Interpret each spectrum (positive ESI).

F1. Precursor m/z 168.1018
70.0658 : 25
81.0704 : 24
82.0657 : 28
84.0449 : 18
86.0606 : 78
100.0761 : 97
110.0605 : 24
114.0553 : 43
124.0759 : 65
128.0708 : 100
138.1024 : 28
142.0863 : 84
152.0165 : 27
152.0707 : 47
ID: Ion formula C9H14NO2+; adduct and structure open. RT 4.6 min.
Peaks: 70.0658 C4H8N+ loss of C5H6O2 | 81.0704 C6H9+ loss of C3H5NO2 | 82.0657 C5H8N+ loss of C4H6O2 | 84.0449 C4H6NO+ loss of C5H8O | 86.0606 C4H8NO+ loss of C5H6O | 100.0761 C5H10NO+ loss of C4H4O | 110.0605 C6H8NO+ loss of C3H6O | 114.0553 C5H8NO2+ loss of C4H6 | 124.0759 C7H10NO+ loss of C2H4O | 128.0708 C6H10NO2+ loss of C3H4 | 142.0863 C7H12NO2+ loss of C2H2 | 152.0707 C8H10NO2+ loss of CH4

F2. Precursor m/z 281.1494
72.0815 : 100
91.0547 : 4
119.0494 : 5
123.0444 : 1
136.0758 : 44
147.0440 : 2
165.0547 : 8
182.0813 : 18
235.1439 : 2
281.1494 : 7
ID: Level 2: Val-Tyr | C14H20N2O4 | [M+H]+ | CC(C)C(N)C(=O)NC(Cc1ccc(O)cc1)C(=O)O. (Organic acids and derivatives > Carboxylic acids and derivatives). RT 4.6 min.
Peaks: 72.0815 C4H10N+ valine immonium | 91.0547 C7H7+ benzyl/tropylium | 119.0494 C8H7O+ | 123.0444 C7H7O2+ | 136.0758 C8H10NO+ tyrosine immonium | 147.0440 C9H7O2+ | 165.0547 C9H9O3+ from *C(Cc1ccc(O)cc1)C(=O)O | 182.0813 C9H12NO3+ from *NC(Cc1ccc(O)cc1)C(=O)O | 235.1439 C13H19N2O2+ loss of CH2O2 | 281.1494 C14H21N2O4+ precursor

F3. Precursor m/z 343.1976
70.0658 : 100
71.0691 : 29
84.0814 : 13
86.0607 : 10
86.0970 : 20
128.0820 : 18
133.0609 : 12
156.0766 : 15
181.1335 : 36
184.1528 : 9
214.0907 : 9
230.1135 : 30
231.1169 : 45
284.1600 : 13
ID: Ion C15H27N4O5+, likely [M+H]+ of C15H26N4O5; structure open. RT 4.7 min.
Peaks: 70.0658 C4H8N+ | 84.0814 C5H10N+ | 86.0607 C4H8NO+ | 86.0970 C5H12N+ | 128.0820 C5H10N3O+ | 133.0609 C4H9N2O3+ | 156.0766 C6H10N3O2+ | 181.1335 C10H17N2O+ | 230.1135 C9H16N3O4+ | 284.1600 C13H22N3O4+ loss of C2H5NO

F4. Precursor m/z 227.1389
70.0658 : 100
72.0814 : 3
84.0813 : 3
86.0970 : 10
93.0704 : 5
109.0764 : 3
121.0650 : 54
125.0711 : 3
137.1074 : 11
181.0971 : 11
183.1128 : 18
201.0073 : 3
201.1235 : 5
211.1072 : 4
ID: Ion C11H19N2O3+, likely [M+H]+ of C11H18N2O3; structure open. Likely class: Carboxylic acids and derivatives. RT 4.7 min.
Peaks: 70.0658 C4H8N+ | 86.0970 C5H12N+ | 93.0704 C7H9+ | 121.0650 C8H9O+ | 137.1074 C8H13N2+ loss of C3H6O3 | 181.0971 C9H13N2O2+ loss of C2H6O | 183.1128 C9H15N2O2+ loss of C2H4O | 201.1235 C9H17N2O3+ loss of C2H2

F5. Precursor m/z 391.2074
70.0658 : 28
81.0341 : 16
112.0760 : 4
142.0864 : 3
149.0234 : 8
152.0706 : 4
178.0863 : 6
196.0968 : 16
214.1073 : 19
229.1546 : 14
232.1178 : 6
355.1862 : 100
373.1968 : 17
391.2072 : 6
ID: Ion C17H31N2O8+, likely [M+H]+ of C17H30N2O8; structure open. Likely class: Carboxylic acids and derivatives. RT 4.7 min.
Structure candidates for C17H30N2O8 [M+H]+, most likely first: CC(C)CC(NC(=O)C1CCCN1CC(=O)C(O)C(O)C(O)CO)C(=O)O (in silico) 0.06 | CCC(C)C(NC(=O)C1CCCN1CC(=O)C(O)C(O)C(O)CO)C(=O)O (in silico) 0.05 | none of these 0.89
Peaks: 70.0658 C4H8N+ | 81.0341 C5H5O+ | 149.0234 C8H5O3+ | 178.0863 C10H12NO2+ | 196.0968 C10H14NO3+ | 214.1073 C10H16NO4+ | 229.1546 C11H21N2O3+ | 232.1178 C10H18NO5+ | 355.1862 C17H27N2O6+ loss of 2 H2O | 373.1968 C17H29N2O7+ loss of H2O | 391.2072 C17H31N2O8+ precursor

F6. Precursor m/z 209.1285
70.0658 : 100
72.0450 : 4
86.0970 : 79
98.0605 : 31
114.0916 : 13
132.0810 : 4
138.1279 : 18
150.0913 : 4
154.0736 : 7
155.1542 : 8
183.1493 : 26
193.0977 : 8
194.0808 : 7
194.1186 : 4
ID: Ion formula C11H17N2O2+; adduct and structure open. Likely class: Carboxylic acids and derivatives. RT 4.8 min.
Peaks: 70.0658 C4H8N+ | 72.0450 C3H6NO+ | 86.0970 C5H12N+ | 98.0605 C5H8NO+ | 114.0916 C6H12NO+ loss of C5H5NO | 132.0810 C9H10N+ loss of C2H7NO2 | 138.1279 C9H16N+ loss of C2HNO2 | 150.0913 C9H12NO+ loss of C2H5NO | 193.0977 C10H13N2O2+ loss of CH4

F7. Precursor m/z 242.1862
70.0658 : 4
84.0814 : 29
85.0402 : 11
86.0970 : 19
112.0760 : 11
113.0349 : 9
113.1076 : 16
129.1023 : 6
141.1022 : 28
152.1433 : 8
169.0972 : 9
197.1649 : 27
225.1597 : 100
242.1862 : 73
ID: Ion C12H24N3O2+, likely [M+H]+ of C12H23N3O2; structure open. RT 4.8 min.
Structure candidates for C12H23N3O2 [M+H]+, most likely first: 3-(4-aminobutyl)-6-(2-methylpropyl)piperazine-2,5-dione, CC(C)CC1NC(=O)C(CCCCN)NC1=O 0.40 | 3-(4-aminobutyl)-6-[(2S)-butan-2-yl]piperazine-2,5-dione, CCC(C)C1NC(=O)C(CCCCN)NC1=O (in silico) 0.10 | none of these 0.50
Peaks: 84.0814 C5H10N+ | 85.0402 C3H5N2O+ | 86.0970 C5H12N+ | 112.0760 C6H10NO+ | 113.0349 C4H5N2O2+ | 113.1076 C6H13N2+ | 129.1023 C6H13N2O+ | 141.1022 C7H13N2O+ | 152.1433 C10H18N+ loss of C2H6N2O2 | 169.0972 C8H13N2O2+ loss of C4H11N | 197.1649 C11H21N2O+ loss of CH3NO | 225.1597 C12H21N2O2+ loss of NH3 | 242.1862 C12H24N3O2+ precursor

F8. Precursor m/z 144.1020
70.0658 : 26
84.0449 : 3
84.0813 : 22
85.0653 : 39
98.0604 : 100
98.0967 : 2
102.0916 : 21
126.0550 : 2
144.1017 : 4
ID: Ion formula C7H14NO2+; adduct and structure open. RT 4.8 min.
Peaks: 70.0658 C4H8N+ loss of C3H6O2 | 84.0813 C5H10N+ loss of C2H4O2 | 85.0653 C5H9O+ loss of C2H5NO | 98.0604 C5H8NO+ loss of C2H6O | 102.0916 C5H12NO+ loss of C2H2O | 144.1017 C7H14NO2+ precursor

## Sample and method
Organism: Streptomyces cattleya
Acquired on: Q Exactive
Extract: methanol
Genotype: wild type
Medium: R5A
Title: Comparative genomics metabolomics analysis of Streptomyces species
MassIVE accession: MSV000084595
